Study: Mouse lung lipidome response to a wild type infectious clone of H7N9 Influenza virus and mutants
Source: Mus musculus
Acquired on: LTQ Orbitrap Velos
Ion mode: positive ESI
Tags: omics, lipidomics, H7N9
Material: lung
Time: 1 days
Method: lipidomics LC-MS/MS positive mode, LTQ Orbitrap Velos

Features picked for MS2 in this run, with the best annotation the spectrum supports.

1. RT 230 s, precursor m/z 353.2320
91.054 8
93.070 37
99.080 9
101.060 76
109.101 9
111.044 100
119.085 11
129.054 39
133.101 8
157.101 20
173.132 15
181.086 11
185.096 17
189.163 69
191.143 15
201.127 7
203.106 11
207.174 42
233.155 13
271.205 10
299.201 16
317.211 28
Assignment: Ion formula probably C20H33O5+.
Annotated peaks: 91.054 C7H7+; 93.070 C7H9+; 99.080 C6H11O+; 101.060 C5H9O2+; 109.101 C8H13+; 111.044 C6H7O2+; 119.085 C9H11+; 129.054 C6H9O3+; 133.101 C10H13+; 157.101 C12H13+; 173.132 C13H17+; 181.086 C10H13O3+; 185.096 C13H13O+; 189.163 C14H21+; 191.143 C13H19O+; 207.174 C14H23O+; 233.155 C15H21O2+; 271.205 C19H27O+ loss of CH6O4; 299.201 C20H27O2+ loss of 3 H2O; 317.211 C20H29O3+ loss of 2 H2O

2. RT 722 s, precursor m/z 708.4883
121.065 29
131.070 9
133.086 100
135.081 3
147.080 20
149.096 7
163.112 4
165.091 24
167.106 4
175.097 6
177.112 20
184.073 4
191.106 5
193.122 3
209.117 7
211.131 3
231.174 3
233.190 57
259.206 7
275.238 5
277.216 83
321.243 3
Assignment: Likely formula C36H66O12 ([M+NH4]+, ion C36H70NO12+).
Candidates for C36H66O12 [M+NH4]+, with the chance of each: Octoxynol-11, CC(C)(C)CC(C)(C)c1ccc(OCCOCCOCCOCCOCCOCCOCCOCCOCCOCCOCCO)cc1, p=0.27; CCCCCCCCc1ccc(OCCOCCOCCOCCOCCOCCOCCOCCOCCOCCOCCO)cc1, p=0.20; something else, p=0.53
Annotated peaks: 121.065 C8H9O+; 131.070 C6H11O3+; 133.086 C6H13O3+; 147.080 C10H11O+; 149.096 C10H13O+; 163.112 C11H15O+; 165.091 C10H13O2+; 175.097 C8H15O4+; 177.112 C8H17O4+; 191.106 C12H15O2+; 209.117 C12H17O3+; 233.190 C16H25O+; 259.206 C18H27O+; 277.216 C18H29O2+

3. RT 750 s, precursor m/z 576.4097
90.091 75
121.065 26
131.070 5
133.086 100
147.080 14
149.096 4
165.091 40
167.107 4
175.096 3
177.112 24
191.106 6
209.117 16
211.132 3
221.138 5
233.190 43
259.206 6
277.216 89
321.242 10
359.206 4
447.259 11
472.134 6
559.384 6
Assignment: The ion is C30H58NO9+. Class: Benzene and substituted derivatives.
Annotated peaks: 121.065 C8H9O+; 131.070 C6H11O3+; 133.086 C6H13O3+; 147.080 C10H11O+; 165.091 C10H13O2+; 167.107 C10H15O2+; 177.112 C8H17O4+; 191.106 C12H15O2+; 209.117 C12H17O3+; 221.138 C10H21O5+; 233.190 C16H25O+; 259.206 C18H27O+; 277.216 C18H29O2+; 447.259 C22H39O9+; 559.384 C30H55O9+ loss of NH3

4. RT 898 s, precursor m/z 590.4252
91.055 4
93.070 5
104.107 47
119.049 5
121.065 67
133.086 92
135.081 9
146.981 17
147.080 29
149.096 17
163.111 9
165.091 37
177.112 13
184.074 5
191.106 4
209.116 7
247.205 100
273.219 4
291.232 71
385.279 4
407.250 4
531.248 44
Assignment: The ion is C31H60NO9+. Class: Phenol ethers.
Annotated peaks: 93.070 C7H9+; 119.049 C8H7O+; 121.065 C8H9O+; 135.081 C9H11O+; 147.080 C10H11O+; 149.096 C10H13O+; 163.111 C11H15O+; 165.091 C10H13O2+; 209.116 C12H17O3+; 247.205 C17H27O+; 291.232 C19H31O2+

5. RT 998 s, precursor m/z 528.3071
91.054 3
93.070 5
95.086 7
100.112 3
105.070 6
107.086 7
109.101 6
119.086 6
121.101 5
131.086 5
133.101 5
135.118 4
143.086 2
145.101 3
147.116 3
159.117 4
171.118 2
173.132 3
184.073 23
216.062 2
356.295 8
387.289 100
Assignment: The ion is C27H47NO7P+. Class: Glycerophospholipids.
Annotated peaks: 93.070 C7H9+; 95.086 C7H11+; 105.070 C8H9+; 107.086 C8H11+; 109.101 C8H13+; 119.086 C9H11+; 121.101 C9H13+; 131.086 C10H11+; 133.101 C10H13+; 159.117 C12H15+; 184.073 C5H15NO4P+; 356.295 C24H38NO+; 387.289 C25H39O3+

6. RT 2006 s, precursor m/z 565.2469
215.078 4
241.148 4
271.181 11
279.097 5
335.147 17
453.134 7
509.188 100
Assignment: Formula only (level 4): C28H30F2N8O3, [M+H]+.
Annotated peaks: 279.097 C19H13F2+; 335.147 C19H21F2O3+; 509.188 C24H23F2N8O3+ loss of C4H8

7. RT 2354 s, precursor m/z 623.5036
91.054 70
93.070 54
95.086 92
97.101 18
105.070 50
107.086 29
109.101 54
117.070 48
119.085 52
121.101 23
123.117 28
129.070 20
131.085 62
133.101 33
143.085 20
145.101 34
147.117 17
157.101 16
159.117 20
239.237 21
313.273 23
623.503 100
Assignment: The ion is C41H67O4+. Class: Glycerolipids.
Annotated peaks: 91.054 C7H7+; 93.070 C7H9+; 95.086 C7H11+; 97.101 C7H13+; 105.070 C8H9+; 107.086 C8H11+; 109.101 C8H13+; 117.070 C9H9+; 119.085 C9H11+; 121.101 C9H13+; 123.117 C9H15+; 129.070 C10H9+; 131.085 C10H11+; 133.101 C10H13+; 143.085 C11H11+; 145.101 C11H13+; 147.117 C11H15+; 157.101 C12H13+; 159.117 C12H15+; 239.237 C16H31O+; 313.273 C19H37O3+; 623.503 precursor

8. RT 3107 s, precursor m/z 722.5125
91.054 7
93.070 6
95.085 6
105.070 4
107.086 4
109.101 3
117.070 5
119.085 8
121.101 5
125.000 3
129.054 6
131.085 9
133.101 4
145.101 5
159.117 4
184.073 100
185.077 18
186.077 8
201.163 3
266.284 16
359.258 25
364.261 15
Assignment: The ion is C41H73NO7P+. Class: Glycerophospholipids.
Annotated peaks: 91.054 C7H7+; 93.070 C7H9+; 95.085 C7H11+; 105.070 C8H9+; 117.070 C9H9+; 119.085 C9H11+; 121.101 C9H13+; 129.054 C6H9O3+; 131.085 C10H11+; 133.101 C10H13+; 145.101 C11H13+; 184.073 C5H15NO4P+; 266.284 C18H36N+; 359.258 C23H35O3+; 364.261 C18H39NO4P+

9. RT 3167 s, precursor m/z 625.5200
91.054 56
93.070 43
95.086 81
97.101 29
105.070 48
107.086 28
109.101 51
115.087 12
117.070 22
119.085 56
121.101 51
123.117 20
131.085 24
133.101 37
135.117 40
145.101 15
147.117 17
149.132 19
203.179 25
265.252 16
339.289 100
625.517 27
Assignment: The ion is C41H69O4+. Class: Glycerolipids.
Annotated peaks: 91.054 C7H7+; 93.070 C7H9+; 95.086 C7H11+; 97.101 C7H13+; 105.070 C8H9+; 107.086 C8H11+; 109.101 C8H13+; 117.070 C9H9+; 119.085 C9H11+; 121.101 C9H13+; 123.117 C9H15+; 131.085 C10H11+; 133.101 C10H13+; 135.117 C10H15+; 145.101 C11H13+; 147.117 C11H15+; 149.132 C11H17+; 203.179 C15H23+; 265.252 C18H33O+; 339.289 C21H39O3+; 625.517 precursor

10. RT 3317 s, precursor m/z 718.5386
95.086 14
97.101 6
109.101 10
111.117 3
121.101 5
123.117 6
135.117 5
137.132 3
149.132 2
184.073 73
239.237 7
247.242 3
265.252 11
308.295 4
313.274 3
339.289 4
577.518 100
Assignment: The ion is C39H77NO8P+. Class: Glycerophospholipids.
Annotated peaks: 95.086 C7H11+; 97.101 C7H13+; 109.101 C8H13+; 121.101 C9H13+; 123.117 C9H15+; 135.117 C10H15+; 184.073 C5H15NO4P+; 239.237 C16H31O+; 265.252 C18H33O+; 577.518 C37H69O4+

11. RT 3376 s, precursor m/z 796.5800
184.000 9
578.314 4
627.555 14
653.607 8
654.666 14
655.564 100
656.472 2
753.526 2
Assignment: Fragments are those of a phosphatidylethanolamine. Mass fits PE 40:4, C45H82NO8P, as [M+H]+.
Annotated peaks: 184.000 C3H7NO6P+; 653.607 C41H81O5+; 655.564 C43H75O4+

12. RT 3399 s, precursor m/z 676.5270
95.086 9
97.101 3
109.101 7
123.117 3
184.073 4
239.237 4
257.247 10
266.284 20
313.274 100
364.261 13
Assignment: Likely formula C37H74NO7P ([M+H]+, ion C37H75NO7P+). Class: Glycerophospholipids.
Annotated peaks: 95.086 C7H11+; 109.101 C8H13+; 184.073 C5H15NO4P+; 257.247 C16H33O2+; 266.284 C18H36N+; 313.274 C19H37O3+; 364.261 C18H39NO4P+

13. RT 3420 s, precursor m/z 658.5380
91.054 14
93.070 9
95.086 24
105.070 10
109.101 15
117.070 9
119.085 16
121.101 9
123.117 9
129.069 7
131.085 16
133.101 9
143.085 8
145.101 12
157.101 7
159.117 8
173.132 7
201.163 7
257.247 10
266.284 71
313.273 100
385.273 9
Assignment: The ion is C41H72NO5+. Class: Glycerolipids.
Annotated peaks: 91.054 C7H7+; 93.070 C7H9+; 95.086 C7H11+; 105.070 C8H9+; 109.101 C8H13+; 117.070 C9H9+; 119.085 C9H11+; 121.101 C9H13+; 123.117 C9H15+; 129.069 C10H9+; 131.085 C10H11+; 133.101 C10H13+; 143.085 C11H11+; 145.101 C11H13+; 157.101 C12H13+; 159.117 C12H15+; 173.132 C13H17+; 201.163 C15H21+; 257.247 C16H33O2+; 266.284 C18H36N+; 313.273 C19H37O3+; 385.273 C25H37O3+

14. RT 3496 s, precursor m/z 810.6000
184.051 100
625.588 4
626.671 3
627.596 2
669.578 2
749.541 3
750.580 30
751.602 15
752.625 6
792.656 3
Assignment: Lipid PC 38:4 (C46H84NO8P, [M+H]+); chains and positions are not fixed.
Annotated peaks: 750.580 C44H81NO6P+ loss of C2H4O2; 751.602 C45H84O6P+ loss of CHNO2

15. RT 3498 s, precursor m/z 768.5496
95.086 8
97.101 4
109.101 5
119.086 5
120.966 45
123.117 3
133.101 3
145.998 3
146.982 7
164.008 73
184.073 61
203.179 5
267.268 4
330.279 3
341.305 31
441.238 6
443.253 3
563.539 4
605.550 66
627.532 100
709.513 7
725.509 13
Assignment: The ion is C41H80NNaO8P+. Class: Glycerophospholipids.
Annotated peaks: 95.086 C7H11+; 109.101 C8H13+; 119.086 C9H11+; 146.982 C2H5NaO4P+; 164.008 C2H8NNaO4P+; 203.179 C15H23+; 341.305 C21H41O3+; 441.238 C21H39NaO6P+; 627.532 C39H72NaO4+; 709.513 C39H75NaO7P+ loss of C2H5NO; 725.509 C39H75NaO8P+ loss of C2H5N

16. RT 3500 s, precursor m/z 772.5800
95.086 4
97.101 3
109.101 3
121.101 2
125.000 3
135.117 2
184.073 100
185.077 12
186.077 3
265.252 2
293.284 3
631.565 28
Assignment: The ion is C43H83NO8P+. Class: Glycerophospholipids.
Annotated peaks: 184.073 C5H15NO4P+; 631.565 C41H75O4+

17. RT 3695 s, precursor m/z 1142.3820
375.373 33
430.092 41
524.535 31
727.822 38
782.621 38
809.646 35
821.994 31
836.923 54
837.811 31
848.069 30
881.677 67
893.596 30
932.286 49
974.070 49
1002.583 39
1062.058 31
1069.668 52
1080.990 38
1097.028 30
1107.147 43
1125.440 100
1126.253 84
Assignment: Unknown.

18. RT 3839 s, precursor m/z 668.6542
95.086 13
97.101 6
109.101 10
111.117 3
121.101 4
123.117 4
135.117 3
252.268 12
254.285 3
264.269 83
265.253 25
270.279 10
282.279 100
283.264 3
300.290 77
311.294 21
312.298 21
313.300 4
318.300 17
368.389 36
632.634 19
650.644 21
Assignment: Likely formula C42H85NO4 ([M+H]+, ion C42H86NO4+). Class: Sphingolipids.
Annotated peaks: 95.086 C7H11+; 97.101 C7H13+; 109.101 C8H13+; 121.101 C9H13+; 252.268 C17H34N+; 264.269 C18H34N+; 265.253 C18H33O+; 270.279 C17H36NO+; 282.279 C18H36NO+; 300.290 C18H38NO2+; 311.294 C20H39O2+; 318.300 C18H40NO3+; 368.389 C24H50NO+; 632.634 C42H82NO2+ loss of 2 H2O; 650.644 C42H84NO3+ loss of H2O

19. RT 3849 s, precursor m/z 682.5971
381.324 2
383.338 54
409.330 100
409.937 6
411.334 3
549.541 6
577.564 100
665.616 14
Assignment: The ion is C41H80NO6+. Class: Glycerolipids.
Annotated peaks: 409.330 C25H45O4+; 549.541 C40H69+

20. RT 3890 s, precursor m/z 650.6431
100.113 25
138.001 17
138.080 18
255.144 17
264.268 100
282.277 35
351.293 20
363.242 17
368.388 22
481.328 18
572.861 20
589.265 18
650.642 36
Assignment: Lipid: Cer 18:1;O2/24:0 (C42H83NO3, [M+H]+). Double-bond positions are not determined.
Annotated peaks: 100.113 C6H14N+; 264.268 C18H34N+; 368.388 C24H50NO+; 650.642 precursor

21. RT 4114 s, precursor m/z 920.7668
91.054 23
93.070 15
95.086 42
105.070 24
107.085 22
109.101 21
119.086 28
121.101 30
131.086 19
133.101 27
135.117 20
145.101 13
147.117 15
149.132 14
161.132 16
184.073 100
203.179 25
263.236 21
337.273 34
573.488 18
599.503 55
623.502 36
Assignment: Level 3: TG 56:8 | C59H98O6 | [M+NH4]+. Sum composition; the individual chains are not resolved.
Annotated peaks: 91.054 C7H7+; 93.070 C7H9+; 95.086 C7H11+; 105.070 C8H9+; 107.085 C8H11+; 109.101 C8H13+; 119.086 C9H11+; 121.101 C9H13+; 131.086 C10H11+; 133.101 C10H13+; 135.117 C10H15+; 145.101 C11H13+; 147.117 C11H15+; 149.132 C11H17+; 161.132 C12H17+; 203.179 C15H23+; 263.236 C18H31O+; 337.273 C21H37O3+; 573.488 C37H65O4+; 599.503 C39H67O4+; 623.502 C41H67O4+

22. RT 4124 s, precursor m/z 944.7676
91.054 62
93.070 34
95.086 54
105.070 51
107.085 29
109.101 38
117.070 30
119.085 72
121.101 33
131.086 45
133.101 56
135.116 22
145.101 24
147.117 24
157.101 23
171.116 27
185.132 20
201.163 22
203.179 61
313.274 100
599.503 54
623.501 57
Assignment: Lipid: TG 58:10 (C61H98O6, [M+NH4]+). Only the total of carbons and double bonds is known.
Annotated peaks: 91.054 C7H7+; 93.070 C7H9+; 95.086 C7H11+; 105.070 C8H9+; 107.085 C8H11+; 109.101 C8H13+; 117.070 C9H9+; 119.085 C9H11+; 121.101 C9H13+; 131.086 C10H11+; 133.101 C10H13+; 135.116 C10H15+; 145.101 C11H13+; 147.117 C11H15+; 157.101 C12H13+; 171.116 C13H15+; 185.132 C14H17+; 201.163 C15H21+; 203.179 C15H23+; 313.274 C19H37O3+; 599.503 C39H67O4+; 623.501 C41H67O4+

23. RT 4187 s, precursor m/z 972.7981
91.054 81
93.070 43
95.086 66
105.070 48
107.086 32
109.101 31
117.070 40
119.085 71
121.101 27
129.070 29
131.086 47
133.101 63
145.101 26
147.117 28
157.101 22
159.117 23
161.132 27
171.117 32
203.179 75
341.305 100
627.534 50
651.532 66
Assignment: Likely formula C63H102O6 ([M+NH4]+, ion C63H106NO6+). Class: Glycerolipids.
Annotated peaks: 91.054 C7H7+; 93.070 C7H9+; 95.086 C7H11+; 105.070 C8H9+; 107.086 C8H11+; 109.101 C8H13+; 117.070 C9H9+; 119.085 C9H11+; 121.101 C9H13+; 129.070 C10H9+; 131.086 C10H11+; 133.101 C10H13+; 145.101 C11H13+; 147.117 C11H15+; 157.101 C12H13+; 159.117 C12H15+; 161.132 C12H17+; 171.117 C13H15+; 203.179 C15H23+; 341.305 C21H41O3+; 627.534 C41H71O4+; 651.532 C43H71O4+

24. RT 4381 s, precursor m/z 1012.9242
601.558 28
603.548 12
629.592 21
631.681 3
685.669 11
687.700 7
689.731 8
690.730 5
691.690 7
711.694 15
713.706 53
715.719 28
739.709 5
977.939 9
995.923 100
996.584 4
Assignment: The ion is C65H122NO6+.
Annotated peaks: 601.558 C40H73O3+; 685.669 C43H89O5+; 687.700 C47H91O2+; 713.706 C48H91NO2+•; 995.923 C65H121NO5+•

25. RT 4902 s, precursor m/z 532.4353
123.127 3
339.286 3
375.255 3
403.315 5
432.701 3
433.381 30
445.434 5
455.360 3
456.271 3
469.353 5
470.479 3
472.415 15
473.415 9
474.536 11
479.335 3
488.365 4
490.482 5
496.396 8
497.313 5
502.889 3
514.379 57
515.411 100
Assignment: The ion is C33H58NO4+.
Annotated peaks: 472.415 C31H54NO2+ loss of C2H4O2; 515.411 C33H55O4+ loss of NH3
